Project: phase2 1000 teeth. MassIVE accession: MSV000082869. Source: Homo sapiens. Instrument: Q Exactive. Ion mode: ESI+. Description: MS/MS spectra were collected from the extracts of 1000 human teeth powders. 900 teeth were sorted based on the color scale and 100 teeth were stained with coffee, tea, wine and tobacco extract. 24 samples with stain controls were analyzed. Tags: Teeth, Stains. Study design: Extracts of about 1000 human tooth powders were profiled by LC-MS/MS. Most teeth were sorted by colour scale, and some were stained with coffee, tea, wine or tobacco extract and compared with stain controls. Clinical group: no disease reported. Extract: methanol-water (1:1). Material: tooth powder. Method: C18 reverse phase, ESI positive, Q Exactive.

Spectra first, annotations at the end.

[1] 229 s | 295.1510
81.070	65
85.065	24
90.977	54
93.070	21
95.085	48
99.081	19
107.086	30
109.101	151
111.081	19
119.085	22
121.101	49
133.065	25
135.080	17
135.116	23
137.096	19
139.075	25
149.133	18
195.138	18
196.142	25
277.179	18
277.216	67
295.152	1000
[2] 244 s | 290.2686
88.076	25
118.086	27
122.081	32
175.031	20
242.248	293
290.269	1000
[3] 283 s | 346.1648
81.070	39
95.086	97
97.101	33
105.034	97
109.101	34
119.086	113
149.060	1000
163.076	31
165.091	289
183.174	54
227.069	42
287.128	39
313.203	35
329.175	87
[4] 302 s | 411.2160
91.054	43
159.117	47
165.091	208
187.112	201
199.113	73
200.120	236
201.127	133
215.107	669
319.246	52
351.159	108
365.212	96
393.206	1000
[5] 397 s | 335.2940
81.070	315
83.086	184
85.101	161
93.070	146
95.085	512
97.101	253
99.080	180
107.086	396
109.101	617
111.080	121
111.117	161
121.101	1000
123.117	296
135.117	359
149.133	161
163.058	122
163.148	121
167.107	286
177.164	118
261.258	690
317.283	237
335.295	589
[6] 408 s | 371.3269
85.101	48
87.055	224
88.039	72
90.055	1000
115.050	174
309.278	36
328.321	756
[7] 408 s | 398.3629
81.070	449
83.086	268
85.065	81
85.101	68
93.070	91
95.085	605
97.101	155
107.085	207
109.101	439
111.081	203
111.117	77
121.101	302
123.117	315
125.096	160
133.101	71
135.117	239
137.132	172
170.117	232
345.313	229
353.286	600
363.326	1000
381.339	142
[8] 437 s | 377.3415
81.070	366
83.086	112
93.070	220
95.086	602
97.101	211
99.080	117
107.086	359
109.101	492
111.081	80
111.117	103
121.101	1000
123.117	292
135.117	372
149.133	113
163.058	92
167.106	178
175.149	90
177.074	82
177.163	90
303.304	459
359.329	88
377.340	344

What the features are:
1 (295.1510): Composition C14H24NaO5+; not identified further. This ion alone may not settle the call.
Annotated peaks: 295.152: precursor | 195.138: C12H19O2+ loss of C2H5NaO3 | 149.133: C11H17+ loss of C3H7NaO5 | 139.075: C8H11O2+ loss of C6H13NaO3 | 137.096: C9H13O+ loss of C5H11NaO4 | 135.116: C10H15+ loss of C4H9NaO5 | 135.080: C9H11O+ loss of C5H13NaO4 | 133.065: C9H9O+ loss of C5H15NaO4 | 121.101: C9H13+ loss of C5H11NaO5 | 119.085: C9H11+ loss of C5H13NaO5 | 111.081: C7H11O+ loss of C7H13NaO4 | 109.101: C8H13+ loss of C6H11NaO5 | 107.086: C8H11+ loss of C6H13NaO5 | 99.081: C6H11O+ loss of C8H13NaO4 | 95.085: C7H11+ | 93.070: C7H9+ | 85.065: C5H9O+ | 81.070: C6H9+
2 (290.2686): Composition C16H36NO3+; not identified further. (p = 0.92).
Annotated peaks: 290.269: precursor | 242.248: C15H32NO+ loss of CH4O2 | 122.081: C4H12NO3+ loss of C12H24 | 118.086: C5H12NO2+ loss of C11H24O | 88.076: C4H10NO+
Ranked candidates: N,N-bis(2-hydroxyethyl)dodecan-1-amine oxide, CCCCCCCCCCCC[N+]([O-])(CCO)CCO as [M+H]+: 14% | dodecyl-hydroxy-bis(2-hydroxyethyl)azanium, CCCCCCCCCCCC[N+](O)(CCO)CCO as [M]+: 4% | 16-hydroxypalmitic acid, O=C(O)CCCCCCCCCCCCCCCO as [M+NH4]+: 3% | not listed: 79%
3 (346.1648): Composition C19H24NO5+; not identified further. (p = 1.00).
Annotated peaks: 227.069: C14H11O3+ loss of C5H13NO2 | 165.091: C10H13O2+ loss of C9H11NO3 | 149.060: C9H9O2+ loss of C10H15NO3 | 119.086: C9H11+ | 105.034: C7H5O+ | 95.086: C7H11+
4 (411.2160): Composition C25H31O5+; not identified further. (p = 0.99).
Annotated peaks: 393.206: C25H29O4+ loss of H2O | 365.212: C24H29O3+ loss of CH2O2 | 351.159: C22H23O4+ loss of C3H8O | 215.107: C14H15O2+ loss of C11H16O3 | 201.127: C14H17O+ | 200.120: C14H16O+• | 199.113: C14H15O+ | 187.112: C13H15O+ | 165.091: C10H13O2+ | 159.117: C12H15+ | 91.054: C7H7+
5 (335.2940): Composition C22H39O2+; not identified further.
Annotated peaks: 335.295: precursor | 317.283: C22H37O+ loss of H2O | 261.258: C19H33+ loss of C3H6O2 | 177.164: C13H21+ loss of C9H18O2 | 167.107: C10H15O2+ loss of C12H24 | 163.148: C12H19+ loss of C10H20O2 | 149.133: C11H17+ loss of C11H22O2 | 135.117: C10H15+ | 123.117: C9H15+ | 121.101: C9H13+ | 111.117: C8H15+ | 111.080: C7H11O+ | 109.101: C8H13+ | 107.086: C8H11+ | 99.080: C6H11O+ | 97.101: C7H13+ | 95.085: C7H11+ | 93.070: C7H9+ | 85.101: C6H13+ | 83.086: C6H11+ | 81.070: C6H9+
6 (371.3269): Composition C21H43N2O3+; not identified further. Class: Carboxylic acids and derivatives.
Annotated peaks: 328.321: C20H42NO2+ loss of HNCO | 115.050: C4H7N2O2+ | 90.055: C3H8NO2+ | 88.039: C3H6NO2+ | 87.055: C3H7N2O+ | 85.101: C6H13+
7 (398.3629): Composition C24H48NO3+; not identified further.
Annotated peaks: 363.326: C24H43O2+ loss of H2O + NH3 | 170.117: C9H16NO2+ | 137.132: C10H17+ | 135.117: C10H15+ | 133.101: C10H13+ | 125.096: C8H13O+ | 123.117: C9H15+ | 121.101: C9H13+ | 111.117: C8H15+ | 111.081: C7H11O+ | 109.101: C8H13+ | 107.085: C8H11+ | 97.101: C7H13+ | 95.085: C7H11+ | 93.070: C7H9+ | 85.101: C6H13+ | 85.065: C5H9O+ | 83.086: C6H11+ | 81.070: C6H9+
8 (377.3415): Composition C25H45O2+; not identified further. (p = 0.98).
Annotated peaks: 377.340: precursor | 303.304: C22H39+ loss of C3H6O2 | 177.163: C13H21+ | 175.149: C13H19+ | 167.106: C10H15O2+ | 149.133: C11H17+ | 135.117: C10H15+ | 123.117: C9H15+ | 121.101: C9H13+ | 111.117: C8H15+ | 111.081: C7H11O+ | 109.101: C8H13+ | 107.086: C8H11+ | 99.080: C6H11O+ | 97.101: C7H13+ | 95.086: C7H11+ | 93.070: C7H9+ | 83.086: C6H11+ | 81.070: C6H9+
